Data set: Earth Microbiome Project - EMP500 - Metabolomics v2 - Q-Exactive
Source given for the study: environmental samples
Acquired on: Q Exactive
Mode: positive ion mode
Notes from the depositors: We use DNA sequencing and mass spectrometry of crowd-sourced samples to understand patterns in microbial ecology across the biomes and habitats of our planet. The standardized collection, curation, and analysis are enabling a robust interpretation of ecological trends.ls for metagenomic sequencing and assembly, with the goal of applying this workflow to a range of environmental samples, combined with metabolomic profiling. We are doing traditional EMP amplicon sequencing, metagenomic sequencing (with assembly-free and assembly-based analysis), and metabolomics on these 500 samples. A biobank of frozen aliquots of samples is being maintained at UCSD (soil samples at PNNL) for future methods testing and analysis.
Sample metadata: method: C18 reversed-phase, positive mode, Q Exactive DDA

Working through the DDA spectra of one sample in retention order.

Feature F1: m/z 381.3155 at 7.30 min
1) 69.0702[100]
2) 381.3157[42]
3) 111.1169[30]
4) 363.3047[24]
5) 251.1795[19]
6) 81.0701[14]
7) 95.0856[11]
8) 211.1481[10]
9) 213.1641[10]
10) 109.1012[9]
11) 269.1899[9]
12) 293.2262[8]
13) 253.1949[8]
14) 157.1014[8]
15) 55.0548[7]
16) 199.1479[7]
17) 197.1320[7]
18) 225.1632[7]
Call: Composition C27H41O+; not identified further. Likely class: Steroids and steroid derivatives.
Peak assignments: 55.0548 C4H7+; 69.0702 C5H9+; 81.0701 C6H9+; 95.0856 C7H11+; 109.1012 C8H13+; 111.1169 C8H15+; 157.1014 C12H13+; 197.1320 C15H17+; 199.1479 C15H19+; 211.1481 C16H19+; 213.1641 C16H21+; 225.1632 C17H21+; 251.1795 C19H23+; 253.1949 C19H25+; 269.1899 C19H25O+; 293.2262 C22H29+ loss of C5H12O; 363.3047 C27H39+ loss of H2O; 381.3157 C27H41O+ precursor

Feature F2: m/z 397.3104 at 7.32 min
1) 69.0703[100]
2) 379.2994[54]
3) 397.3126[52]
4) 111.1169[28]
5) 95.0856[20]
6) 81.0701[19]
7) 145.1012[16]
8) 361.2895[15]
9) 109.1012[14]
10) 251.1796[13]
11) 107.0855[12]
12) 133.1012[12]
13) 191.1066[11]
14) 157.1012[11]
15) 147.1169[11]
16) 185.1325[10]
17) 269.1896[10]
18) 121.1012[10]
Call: Composition C27H41O2+; not identified further. Likely class: Steroids and steroid derivatives.
Peak assignments: 69.0703 C5H9+; 81.0701 C6H9+; 95.0856 C7H11+; 107.0855 C8H11+; 109.1012 C8H13+; 111.1169 C8H15+; 133.1012 C10H13+; 145.1012 C11H13+; 147.1169 C11H15+; 157.1012 C12H13+; 185.1325 C14H17+; 191.1066 C12H15O2+; 251.1796 C19H23+; 269.1896 C19H25O+; 361.2895 C27H37+ loss of 2 H2O; 379.2994 C27H39O+ loss of H2O; 397.3126 C27H41O2+ precursor

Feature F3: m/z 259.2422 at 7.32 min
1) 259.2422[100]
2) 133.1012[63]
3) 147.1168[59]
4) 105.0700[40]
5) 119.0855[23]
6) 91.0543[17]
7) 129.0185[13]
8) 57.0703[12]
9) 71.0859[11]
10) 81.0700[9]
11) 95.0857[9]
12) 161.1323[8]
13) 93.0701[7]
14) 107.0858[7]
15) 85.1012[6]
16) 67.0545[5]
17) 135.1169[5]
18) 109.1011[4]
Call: Composition C19H31+; not identified further.
Peak assignments: 57.0703 C4H9+; 67.0545 C5H7+; 71.0859 C5H11+; 81.0700 C6H9+; 85.1012 C6H13+; 91.0543 C7H7+; 93.0701 C7H9+; 95.0857 C7H11+; 105.0700 C8H9+; 107.0858 C8H11+; 109.1011 C8H13+; 119.0855 C9H11+; 133.1012 C10H13+; 135.1169 C10H15+; 147.1168 C11H15+; 161.1323 C12H17+ loss of C7H14; 259.2422 C19H31+ precursor

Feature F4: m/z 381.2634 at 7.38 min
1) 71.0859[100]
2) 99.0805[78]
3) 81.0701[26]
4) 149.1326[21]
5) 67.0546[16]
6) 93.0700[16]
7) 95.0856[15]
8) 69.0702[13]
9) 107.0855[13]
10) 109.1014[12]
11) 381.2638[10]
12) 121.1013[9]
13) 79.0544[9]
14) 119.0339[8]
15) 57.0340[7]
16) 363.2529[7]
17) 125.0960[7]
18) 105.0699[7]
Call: Composition C22H37O5+; not identified further.
Peak assignments: 57.0340 C3H5O+; 67.0546 C5H7+; 69.0702 C5H9+; 71.0859 C5H11+; 79.0544 C6H7+; 81.0701 C6H9+; 93.0700 C7H9+; 95.0856 C7H11+; 99.0805 C6H11O+; 105.0699 C8H9+; 107.0855 C8H11+; 109.1014 C8H13+; 119.0339 C4H7O4+; 125.0960 C8H13O+; 149.1326 C11H17+; 363.2529 C22H35O4+ loss of H2O; 381.2638 C22H37O5+ precursor

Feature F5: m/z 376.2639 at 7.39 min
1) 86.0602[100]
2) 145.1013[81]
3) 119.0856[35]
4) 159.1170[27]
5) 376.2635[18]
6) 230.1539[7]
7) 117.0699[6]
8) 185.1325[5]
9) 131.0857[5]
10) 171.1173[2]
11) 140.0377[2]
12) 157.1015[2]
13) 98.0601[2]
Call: Best ion formula, uncertain: C26H34NO+.
Peak assignments: 86.0602 C4H8NO+; 117.0699 C9H9+; 119.0856 C9H11+; 131.0857 C10H11+; 145.1013 C11H13+; 159.1170 C12H15+; 185.1325 C14H17+; 230.1539 C15H20NO+; 376.2635 C26H34NO+ precursor

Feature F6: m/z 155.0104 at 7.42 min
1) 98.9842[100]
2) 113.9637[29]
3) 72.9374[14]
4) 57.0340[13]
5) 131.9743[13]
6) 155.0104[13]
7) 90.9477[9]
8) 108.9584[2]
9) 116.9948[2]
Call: Composition C3H8O5P+; not identified further.
Structure candidates, most likely first: Glycerol 3-phosphate, O=P(O)(O)OCC(O)CO as [M+H-H2O]+: 0.30; glycerol 1,2-cyclic phosphate, O=P1(O)OCC(CO)O1 as [M+H]+: 0.03; other: 0.67
Peak assignments: 57.0340 C3H5O+ loss of H3PO4; 98.9842 H4O4P+ loss of C3H4O; 155.0104 C3H8O5P+ precursor

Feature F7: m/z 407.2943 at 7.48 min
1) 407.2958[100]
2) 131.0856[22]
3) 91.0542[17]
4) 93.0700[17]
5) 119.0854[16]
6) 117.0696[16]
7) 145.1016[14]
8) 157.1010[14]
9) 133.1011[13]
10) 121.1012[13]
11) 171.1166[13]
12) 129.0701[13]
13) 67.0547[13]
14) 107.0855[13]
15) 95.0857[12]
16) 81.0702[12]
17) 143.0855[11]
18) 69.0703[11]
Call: Best ion formula, uncertain: C28H39O2+. Another ion of the same compound would help confirm this.
Peak assignments: 67.0547 C5H7+; 69.0703 C5H9+; 81.0702 C6H9+; 91.0542 C7H7+; 93.0700 C7H9+; 95.0857 C7H11+; 107.0855 C8H11+; 117.0696 C9H9+; 119.0854 C9H11+; 129.0701 C10H9+; 131.0856 C10H11+; 133.1011 C10H13+; 143.0855 C11H11+; 145.1016 C11H13+; 157.1010 C12H13+; 171.1166 C13H15+; 407.2958 C28H39O2+ precursor

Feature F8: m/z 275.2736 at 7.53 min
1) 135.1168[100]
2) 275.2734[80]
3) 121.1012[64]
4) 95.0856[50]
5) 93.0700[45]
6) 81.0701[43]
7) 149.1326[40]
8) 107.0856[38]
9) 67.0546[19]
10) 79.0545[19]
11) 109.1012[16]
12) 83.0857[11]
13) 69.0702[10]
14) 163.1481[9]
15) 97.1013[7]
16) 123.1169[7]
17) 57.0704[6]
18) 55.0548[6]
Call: Composition C20H35+; not identified further.
Peak assignments: 55.0548 C4H7+; 57.0704 C4H9+; 67.0546 C5H7+; 69.0702 C5H9+; 79.0545 C6H7+; 81.0701 C6H9+; 83.0857 C6H11+; 93.0700 C7H9+; 95.0856 C7H11+; 97.1013 C7H13+; 107.0856 C8H11+; 109.1012 C8H13+; 123.1169 C9H15+; 135.1168 C10H15+; 149.1326 C11H17+; 163.1481 C12H19+; 275.2734 C20H35+ precursor

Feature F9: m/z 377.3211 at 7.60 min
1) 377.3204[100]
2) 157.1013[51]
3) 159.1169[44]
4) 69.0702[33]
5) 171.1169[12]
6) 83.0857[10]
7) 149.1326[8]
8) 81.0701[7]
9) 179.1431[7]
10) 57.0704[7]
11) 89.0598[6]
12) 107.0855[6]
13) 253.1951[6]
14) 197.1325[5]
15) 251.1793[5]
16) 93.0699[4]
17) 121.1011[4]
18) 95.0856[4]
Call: Composition C28H41+; not identified further.
Structure candidates for C28H44O2 [M+H-2H2O]+, most likely first: CC1=C(C=CC2=CCCC3(C)C2CCC3C(C)C=CC(C)C(C)C)CC(O)CC1O: 0.06; CC(C)C(C)C=CC(C)C1CCC2C3=C(CCC21C)C1(C)CCC(O)CC1(O)C=C3 (in silico): 0.05; other: 0.89
Peak assignments: 57.0704 C4H9+; 69.0702 C5H9+; 81.0701 C6H9+; 83.0857 C6H11+; 93.0699 C7H9+; 95.0856 C7H11+; 107.0855 C8H11+; 149.1326 C11H17+; 157.1013 C12H13+; 159.1169 C12H15+; 171.1169 C13H15+; 197.1325 C15H17+; 251.1793 C19H23+; 253.1951 C19H25+; 377.3204 C28H41+ precursor

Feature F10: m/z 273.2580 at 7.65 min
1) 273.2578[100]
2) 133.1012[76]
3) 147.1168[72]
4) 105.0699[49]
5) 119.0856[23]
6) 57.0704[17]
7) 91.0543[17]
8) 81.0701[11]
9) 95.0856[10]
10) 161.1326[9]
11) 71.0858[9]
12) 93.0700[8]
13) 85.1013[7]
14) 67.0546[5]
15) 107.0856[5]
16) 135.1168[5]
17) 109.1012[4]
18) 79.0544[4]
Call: Composition C20H33+; not identified further.
Peak assignments: 57.0704 C4H9+; 67.0546 C5H7+; 71.0858 C5H11+; 79.0544 C6H7+; 81.0701 C6H9+; 85.1013 C6H13+; 91.0543 C7H7+; 93.0700 C7H9+; 95.0856 C7H11+; 105.0699 C8H9+; 107.0856 C8H11+; 109.1012 C8H13+; 119.0856 C9H11+; 133.1012 C10H13+; 135.1168 C10H15+; 147.1168 C11H15+; 161.1326 C12H17+; 273.2578 C20H33+ precursor

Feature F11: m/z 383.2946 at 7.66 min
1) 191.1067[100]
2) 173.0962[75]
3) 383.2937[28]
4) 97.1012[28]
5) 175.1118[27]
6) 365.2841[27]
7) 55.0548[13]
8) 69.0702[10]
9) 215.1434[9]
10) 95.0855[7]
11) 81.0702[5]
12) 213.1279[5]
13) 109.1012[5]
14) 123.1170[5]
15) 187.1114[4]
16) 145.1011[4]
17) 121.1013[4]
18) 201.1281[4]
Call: Ion C26H39O2+, likely [M+H]+ of C26H38O2; structure open. Likely class: Steroids and steroid derivatives.
Structure candidates, most likely first: CC(C)C=CC(C)C1CCC2C3=C(CCC21C)C1(C)CCC(O)CC1=CC3=O as [M+H]+ (in silico): 0.11; CC(C)CC=CCC1CCC2C1(C)CCC1C23C=CC2(CC(O)CCC12C)OO3 as [M+H-H2O]+: 0.04; other: 0.85
Peak assignments: 55.0548 C4H7+; 69.0702 C5H9+; 81.0702 C6H9+; 95.0855 C7H11+; 97.1012 C7H13+; 109.1012 C8H13+; 123.1170 C9H15+; 145.1011 C11H13+; 173.0962 C12H13O+; 175.1118 C12H15O+; 187.1114 C13H15O+; 191.1067 C12H15O2+; 213.1279 C15H17O+; 215.1434 C15H19O+; 365.2841 C26H37O+ loss of H2O; 383.2937 C26H39O2+ precursor

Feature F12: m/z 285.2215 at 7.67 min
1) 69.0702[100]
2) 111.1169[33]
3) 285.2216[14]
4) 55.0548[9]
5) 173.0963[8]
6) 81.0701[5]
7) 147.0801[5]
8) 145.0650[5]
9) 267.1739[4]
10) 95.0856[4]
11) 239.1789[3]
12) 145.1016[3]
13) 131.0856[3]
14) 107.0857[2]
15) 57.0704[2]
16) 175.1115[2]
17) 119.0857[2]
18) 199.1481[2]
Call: Composition C20H29O+; not identified further.
Peak assignments: 55.0548 C4H7+; 69.0702 C5H9+; 81.0701 C6H9+; 111.1169 C8H15+; 145.0650 C10H9O+; 147.0801 C10H11O+; 173.0963 C12H13O+; 285.2216 C20H29O+ precursor

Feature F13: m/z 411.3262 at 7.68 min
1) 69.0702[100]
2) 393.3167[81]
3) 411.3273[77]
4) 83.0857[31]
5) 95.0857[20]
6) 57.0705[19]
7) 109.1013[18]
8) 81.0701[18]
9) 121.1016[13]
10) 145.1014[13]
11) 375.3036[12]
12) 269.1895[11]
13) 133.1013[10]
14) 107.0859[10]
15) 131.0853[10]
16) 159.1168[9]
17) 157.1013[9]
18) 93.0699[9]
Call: Composition C28H43O2+; not identified further. Likely class: Steroids and steroid derivatives.
Peak assignments: 57.0705 C4H9+; 69.0702 C5H9+; 81.0701 C6H9+; 83.0857 C6H11+; 93.0699 C7H9+; 95.0857 C7H11+; 107.0859 C8H11+; 109.1013 C8H13+; 131.0853 C10H11+; 133.1013 C10H13+; 145.1014 C11H13+; 157.1013 C12H13+; 159.1168 C12H15+; 269.1895 C19H25O+; 375.3036 C28H39+ loss of 2 H2O; 411.3273 C28H43O2+ precursor

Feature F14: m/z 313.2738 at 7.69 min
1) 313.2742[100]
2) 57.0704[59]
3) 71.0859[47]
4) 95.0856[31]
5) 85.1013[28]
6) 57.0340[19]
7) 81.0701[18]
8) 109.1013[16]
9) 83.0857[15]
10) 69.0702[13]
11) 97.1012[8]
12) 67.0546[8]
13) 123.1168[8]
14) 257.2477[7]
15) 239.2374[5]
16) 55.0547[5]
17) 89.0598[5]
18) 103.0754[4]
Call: Composition C19H37O3+; not identified further. Likely class: Glycerolipids.
Peak assignments: 55.0547 C4H7+; 57.0340 C3H5O+; 57.0704 C4H9+; 67.0546 C5H7+; 69.0702 C5H9+; 71.0859 C5H11+; 81.0701 C6H9+; 83.0857 C6H11+; 85.1013 C6H13+; 95.0856 C7H11+; 97.1012 C7H13+; 103.0754 C5H11O2+; 109.1013 C8H13+; 123.1168 C9H15+; 239.2374 C16H31O+ loss of C3H6O2; 257.2477 C16H33O2+ loss of C3H4O; 313.2742 C19H37O3+ precursor

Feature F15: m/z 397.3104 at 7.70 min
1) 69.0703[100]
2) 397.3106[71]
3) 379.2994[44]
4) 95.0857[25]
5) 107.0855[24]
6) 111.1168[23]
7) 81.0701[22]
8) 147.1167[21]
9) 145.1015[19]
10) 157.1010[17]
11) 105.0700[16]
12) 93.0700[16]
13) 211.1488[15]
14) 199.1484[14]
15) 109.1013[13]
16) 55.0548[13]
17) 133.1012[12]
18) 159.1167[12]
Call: Composition C27H41O2+; not identified further. Likely class: Steroids and steroid derivatives.
Peak assignments: 55.0548 C4H7+; 69.0703 C5H9+; 81.0701 C6H9+; 93.0700 C7H9+; 95.0857 C7H11+; 105.0700 C8H9+; 107.0855 C8H11+; 109.1013 C8H13+; 111.1168 C8H15+; 133.1012 C10H13+; 145.1015 C11H13+; 147.1167 C11H15+; 157.1010 C12H13+; 159.1167 C12H15+; 199.1484 C15H19+; 211.1488 C16H19+; 379.2994 C27H39O+ loss of H2O; 397.3106 C27H41O2+ precursor

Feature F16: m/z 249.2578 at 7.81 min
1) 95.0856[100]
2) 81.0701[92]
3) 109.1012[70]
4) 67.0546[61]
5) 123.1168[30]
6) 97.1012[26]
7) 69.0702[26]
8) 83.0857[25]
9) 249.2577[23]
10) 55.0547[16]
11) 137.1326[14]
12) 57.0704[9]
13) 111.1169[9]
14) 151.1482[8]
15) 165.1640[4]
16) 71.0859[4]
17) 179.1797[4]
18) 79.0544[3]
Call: Composition C18H33+; not identified further.
Peak assignments: 55.0547 C4H7+; 57.0704 C4H9+; 67.0546 C5H7+; 69.0702 C5H9+; 71.0859 C5H11+; 81.0701 C6H9+; 83.0857 C6H11+; 95.0856 C7H11+; 97.1012 C7H13+; 109.1012 C8H13+; 111.1169 C8H15+; 123.1168 C9H15+; 137.1326 C10H17+; 151.1482 C11H19+ loss of C7H14; 165.1640 C12H21+ loss of C6H12; 249.2577 C18H33+ precursor

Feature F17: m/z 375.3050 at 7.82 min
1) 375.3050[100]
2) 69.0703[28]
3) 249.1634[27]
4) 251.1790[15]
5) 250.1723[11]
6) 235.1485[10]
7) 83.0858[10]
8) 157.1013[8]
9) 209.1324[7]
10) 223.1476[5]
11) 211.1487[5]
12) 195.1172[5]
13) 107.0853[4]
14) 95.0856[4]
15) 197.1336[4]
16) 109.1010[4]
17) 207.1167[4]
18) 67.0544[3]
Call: Composition C28H39+; not identified further.
Peak assignments: 67.0544 C5H7+; 69.0703 C5H9+; 83.0858 C6H11+; 95.0856 C7H11+; 107.0853 C8H11+; 109.1010 C8H13+; 157.1013 C12H13+; 195.1172 C15H15+; 207.1167 C16H15+; 209.1324 C16H17+; 211.1487 C16H19+; 223.1476 C17H19+; 235.1485 C18H19+; 249.1634 C19H21+; 250.1723 C19H22+•; 251.1790 C19H23+; 375.3050 C28H39+ precursor

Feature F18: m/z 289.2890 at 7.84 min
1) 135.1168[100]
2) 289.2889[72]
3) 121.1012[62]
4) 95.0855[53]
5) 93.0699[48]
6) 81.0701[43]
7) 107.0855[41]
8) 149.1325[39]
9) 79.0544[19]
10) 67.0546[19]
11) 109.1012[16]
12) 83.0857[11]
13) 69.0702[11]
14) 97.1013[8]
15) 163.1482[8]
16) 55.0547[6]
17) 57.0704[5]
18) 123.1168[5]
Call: Composition C21H37+; not identified further.
Peak assignments: 55.0547 C4H7+; 57.0704 C4H9+; 67.0546 C5H7+; 69.0702 C5H9+; 79.0544 C6H7+; 81.0701 C6H9+; 83.0857 C6H11+; 93.0699 C7H9+; 95.0855 C7H11+; 97.1013 C7H13+; 107.0855 C8H11+; 109.1012 C8H13+; 123.1168 C9H15+; 135.1168 C10H15+; 149.1325 C11H17+; 163.1482 C12H19+; 289.2889 C21H37+ precursor

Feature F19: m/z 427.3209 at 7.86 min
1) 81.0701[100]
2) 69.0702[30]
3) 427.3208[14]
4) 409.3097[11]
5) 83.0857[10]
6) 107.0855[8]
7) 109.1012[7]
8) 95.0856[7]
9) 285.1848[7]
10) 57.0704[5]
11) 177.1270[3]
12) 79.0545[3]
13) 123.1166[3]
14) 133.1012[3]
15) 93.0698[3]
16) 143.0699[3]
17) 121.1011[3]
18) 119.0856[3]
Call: Composition C28H43O3+; not identified further. Likely class: Steroids and steroid derivatives.
Structure candidates for C28H42O3 [M+H]+, most likely first: 5,8-Epidioxyergosta-6,9(11),22-trien-3-ol, CC(C)C(C)C=CC(C)C1CCC2C34C=CC5(CC(O)CCC5(C)C3=CCC12C)OO4: 0.16; other: 0.84
Peak assignments: 57.0704 C4H9+; 69.0702 C5H9+; 81.0701 C6H9+; 83.0857 C6H11+; 95.0856 C7H11+; 107.0855 C8H11+; 109.1012 C8H13+; 285.1848 C19H25O2+; 409.3097 C28H41O2+ loss of H2O; 427.3208 C28H43O3+ precursor

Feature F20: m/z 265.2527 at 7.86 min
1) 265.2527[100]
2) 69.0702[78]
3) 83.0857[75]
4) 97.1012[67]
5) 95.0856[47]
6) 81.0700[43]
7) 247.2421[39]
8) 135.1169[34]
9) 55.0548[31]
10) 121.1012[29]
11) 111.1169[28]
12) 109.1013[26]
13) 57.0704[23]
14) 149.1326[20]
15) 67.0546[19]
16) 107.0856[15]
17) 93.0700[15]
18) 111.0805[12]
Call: Composition C18H33O+; not identified further. Likely class: Fatty Acyls.
Peak assignments: 55.0548 C4H7+; 57.0704 C4H9+; 67.0546 C5H7+; 69.0702 C5H9+; 81.0700 C6H9+; 83.0857 C6H11+; 93.0700 C7H9+; 95.0856 C7H11+; 97.1012 C7H13+; 107.0856 C8H11+; 109.1013 C8H13+; 111.0805 C7H11O+; 111.1169 C8H15+; 135.1169 C10H15+; 149.1326 C11H17+; 247.2421 C18H31+ loss of H2O; 265.2527 C18H33O+ precursor

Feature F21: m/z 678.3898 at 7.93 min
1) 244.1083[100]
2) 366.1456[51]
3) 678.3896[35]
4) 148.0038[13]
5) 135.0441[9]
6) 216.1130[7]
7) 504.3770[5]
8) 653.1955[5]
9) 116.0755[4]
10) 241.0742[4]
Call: Unassigned.

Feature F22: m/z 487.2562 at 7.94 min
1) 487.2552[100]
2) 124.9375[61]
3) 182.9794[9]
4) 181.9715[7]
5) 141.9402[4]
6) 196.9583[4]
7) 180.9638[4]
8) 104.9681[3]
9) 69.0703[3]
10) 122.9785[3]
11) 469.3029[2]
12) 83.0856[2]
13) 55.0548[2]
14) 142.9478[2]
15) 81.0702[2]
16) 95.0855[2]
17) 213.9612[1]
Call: Not annotated.

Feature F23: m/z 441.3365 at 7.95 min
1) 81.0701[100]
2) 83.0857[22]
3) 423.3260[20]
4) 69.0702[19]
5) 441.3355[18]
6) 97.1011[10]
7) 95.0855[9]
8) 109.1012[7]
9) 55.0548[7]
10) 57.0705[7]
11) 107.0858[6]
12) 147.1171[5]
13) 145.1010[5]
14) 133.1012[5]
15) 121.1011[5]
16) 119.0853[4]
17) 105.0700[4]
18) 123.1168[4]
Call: Composition C29H45O3+; not identified further.
Peak assignments: 55.0548 C4H7+; 57.0705 C4H9+; 69.0702 C5H9+; 81.0701 C6H9+; 83.0857 C6H11+; 95.0855 C7H11+; 97.1011 C7H13+; 105.0700 C8H9+; 107.0858 C8H11+; 109.1012 C8H13+; 119.0853 C9H11+; 123.1168 C9H15+; 133.1012 C10H13+; 145.1010 C11H13+; 147.1171 C11H15+; 423.3260 C29H43O2+ loss of H2O; 441.3355 C29H45O3+ precursor

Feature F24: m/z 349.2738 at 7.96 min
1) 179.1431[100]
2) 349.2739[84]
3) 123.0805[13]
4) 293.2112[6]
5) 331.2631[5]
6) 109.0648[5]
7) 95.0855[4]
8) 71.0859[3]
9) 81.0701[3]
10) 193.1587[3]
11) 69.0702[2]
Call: Composition C22H37O3+; not identified further.
Peak assignments: 109.0648 C7H9O+; 123.0805 C8H11O+; 179.1431 C12H19O+; 293.2112 C18H29O3+ loss of C4H8; 331.2631 C22H35O2+ loss of H2O; 349.2739 C22H37O3+ precursor

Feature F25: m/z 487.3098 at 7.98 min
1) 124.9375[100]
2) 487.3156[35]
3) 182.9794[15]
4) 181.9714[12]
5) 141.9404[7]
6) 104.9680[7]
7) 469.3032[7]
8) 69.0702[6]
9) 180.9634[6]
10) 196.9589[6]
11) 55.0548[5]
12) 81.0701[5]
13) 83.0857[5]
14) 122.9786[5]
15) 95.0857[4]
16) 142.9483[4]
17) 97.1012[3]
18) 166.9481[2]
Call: Unassigned.

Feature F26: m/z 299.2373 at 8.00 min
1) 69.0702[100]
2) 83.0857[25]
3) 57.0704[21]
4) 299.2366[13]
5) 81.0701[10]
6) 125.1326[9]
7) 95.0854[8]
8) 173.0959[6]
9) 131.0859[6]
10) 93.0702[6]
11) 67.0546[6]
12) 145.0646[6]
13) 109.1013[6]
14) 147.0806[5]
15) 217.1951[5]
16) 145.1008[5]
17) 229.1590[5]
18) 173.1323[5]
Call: Composition C21H31O+; not identified further. Another ion of the same compound would help confirm this.
Peak assignments: 57.0704 C4H9+; 67.0546 C5H7+; 69.0702 C5H9+; 81.0701 C6H9+; 83.0857 C6H11+; 93.0702 C7H9+; 95.0854 C7H11+; 109.1013 C8H13+; 125.1326 C9H17+; 131.0859 C10H11+; 145.0646 C10H9O+; 145.1008 C11H13+; 147.0806 C10H11O+; 173.0959 C12H13O+; 173.1323 C13H17+; 217.1951 C16H25+ loss of C5H6O; 229.1590 C16H21O+ loss of C5H10; 299.2366 C21H31O+ precursor

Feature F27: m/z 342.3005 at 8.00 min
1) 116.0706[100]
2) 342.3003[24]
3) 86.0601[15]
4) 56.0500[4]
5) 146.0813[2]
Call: Best ion formula, uncertain: C20H40NO3+. Another ion of the same compound would help confirm this.

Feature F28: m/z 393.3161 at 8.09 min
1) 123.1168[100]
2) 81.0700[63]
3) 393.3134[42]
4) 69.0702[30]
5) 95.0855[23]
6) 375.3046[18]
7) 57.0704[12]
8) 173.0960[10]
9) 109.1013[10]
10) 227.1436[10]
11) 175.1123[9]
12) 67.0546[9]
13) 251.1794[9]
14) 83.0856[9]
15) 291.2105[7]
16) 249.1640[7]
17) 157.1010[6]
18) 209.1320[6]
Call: Composition C28H41O+; not identified further. Likely class: Steroids and steroid derivatives.
Peak assignments: 57.0704 C4H9+; 67.0546 C5H7+; 69.0702 C5H9+; 81.0700 C6H9+; 83.0856 C6H11+; 95.0855 C7H11+; 109.1013 C8H13+; 123.1168 C9H15+; 157.1010 C12H13+; 173.0960 C12H13O+; 175.1123 C12H15O+; 209.1320 C16H17+; 227.1436 C16H19O+; 249.1640 C19H21+; 251.1794 C19H23+; 291.2105 C22H27+; 375.3046 C28H39+ loss of H2O; 393.3134 C28H41O+ precursor

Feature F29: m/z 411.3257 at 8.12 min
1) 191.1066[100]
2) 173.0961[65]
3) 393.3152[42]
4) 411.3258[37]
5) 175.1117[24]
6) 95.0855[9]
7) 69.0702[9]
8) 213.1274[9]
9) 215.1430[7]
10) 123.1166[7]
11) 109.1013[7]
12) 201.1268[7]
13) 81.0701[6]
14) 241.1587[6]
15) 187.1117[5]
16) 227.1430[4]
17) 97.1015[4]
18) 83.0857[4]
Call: Composition C28H43O2+; not identified further. Likely class: Steroids and steroid derivatives.
Peak assignments: 69.0702 C5H9+; 81.0701 C6H9+; 83.0857 C6H11+; 95.0855 C7H11+; 97.1015 C7H13+; 109.1013 C8H13+; 123.1166 C9H15+; 173.0961 C12H13O+; 175.1117 C12H15O+; 187.1117 C13H15O+; 191.1066 C12H15O2+; 201.1268 C14H17O+; 213.1274 C15H17O+; 215.1430 C15H19O+; 227.1430 C16H19O+; 241.1587 C17H21O+; 393.3152 C28H41O+ loss of H2O; 411.3258 C28H43O2+ precursor
